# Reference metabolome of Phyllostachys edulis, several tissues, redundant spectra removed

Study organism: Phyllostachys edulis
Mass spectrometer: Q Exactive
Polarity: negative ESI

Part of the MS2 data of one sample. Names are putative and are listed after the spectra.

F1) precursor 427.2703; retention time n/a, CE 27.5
59.0139; 999 C2H3O2-
293.2134; 54 C18H29O3-
367.1349; 39
F2) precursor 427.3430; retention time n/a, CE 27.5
59.0139; 330 C2H3O2-
75.0088; 90 C2H3O3-
113.9263; 175
147.0298; 29 C5H7O5-
279.2338; 37 C18H31O2-
307.2998; 20
347.3326; 42 C24H43O- (loss of CH4O4)
365.3425; 271 C24H45O2- (loss of CH2O3)
366.3466; 45
367.3218; 591 C23H43O3- (loss of C2H4O2)
368.3247; 71
369.3009; 30 C22H41O4- (loss of C3H6O)
409.3324; 115 C25H45O4- (loss of H2O)
427.3427; 999 precursor
F3) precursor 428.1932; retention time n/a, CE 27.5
59.0138; 38
61.9884; 35
72.0092; 130 C2H2NO2-
147.0453; 359 C9H7O2-
164.0718; 999 C9H10NO2-
165.0753; 51
F4) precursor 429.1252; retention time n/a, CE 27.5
59.0139; 31
87.0089; 999 C3H3O3-
341.1090; 55 C12H21O11- (loss of C3H4O3)
F5) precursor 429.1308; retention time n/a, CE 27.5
59.0139; 783 C2H3O2-
71.0139; 99 C3H3O2-
89.0246; 74 C3H5O3-
101.0246; 64 C4H5O3-
108.0457; 131 C6H6NO-
120.0458; 100 C7H6NO-
134.0614; 235 C8H8NO-
144.0457; 216 C9H6NO-
147.0328; 616 C8H5NO2-•
160.0406; 221 C9H6NO2-
162.0562; 999 C9H8NO2-
164.0482; 56
188.0355; 270 C10H6NO3-
192.0306; 120 C9H6NO4-
206.0460; 690 C10H8NO4-
207.0532; 160 C10H9NO4-•
222.0773; 287 C11H12NO4-
385.1412; 70 C20H21N2O6- (loss of CO2)
F6) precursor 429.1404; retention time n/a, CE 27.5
59.0139; 218 C2H3O2-
71.0139; 104 C3H3O2-
73.0295; 44 C3H5O2-
85.0295; 60 C4H5O2-
101.0244; 74 C4H5O3-
119.0141; 62
147.0090; 82
149.0244; 105 C8H5O3-
163.0402; 42 C9H7O3-
164.0481; 87
175.0038; 340
190.0273; 893 C10H6O4-•
191.0309; 50
205.0507; 999 C11H9O4-
206.0541; 57
223.0616; 173 C11H11O5-
414.1173; 41
429.1403; 838 precursor
F7) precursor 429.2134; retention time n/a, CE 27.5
59.0139; 999 C2H3O2-
71.0139; 134 C3H3O2-
73.0296; 62 C3H5O2-
85.0297; 69 C4H5O2-
89.0245; 56 C3H5O3-
101.0245; 108 C4H5O3-
113.0247; 76 C5H5O3-
161.0462; 33
369.1918; 103 C19H29O7- (loss of C2H4O2)
387.2032; 131 C19H31O8- (loss of C2H2O)
F8) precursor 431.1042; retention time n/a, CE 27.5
59.0137; 40 C2H3O2-
60.9931; 125 CHO3-
71.0139; 50 C3H3O2-
88.9882; 999 C2HO4-
89.0244; 75 C3H5O3-
93.0347; 387 C6H5O-
137.0246; 778 C7H5O3-

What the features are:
F1 (427.2703): The ion is C23H39O7-.
F2 (427.3430): The ion is C25H47O5-.
F3 (428.1932): Formula only (level 4): ion C20H30NO9-; adduct uncertain.
F4 (429.1252): The ion is C15H25O14-.
F5 (429.1308): Tentative composition C21H21N2O8-.
F6 (429.1404): Likely formula C19H26O11 ([M-H]-, ion C19H25O11-). Likely class: Cinnamic acids and derivatives.
F7 (429.2134): The ion is C21H33O9-.
F8 (431.1042): Formula only (level 4): ion C14H23O15-; adduct uncertain.
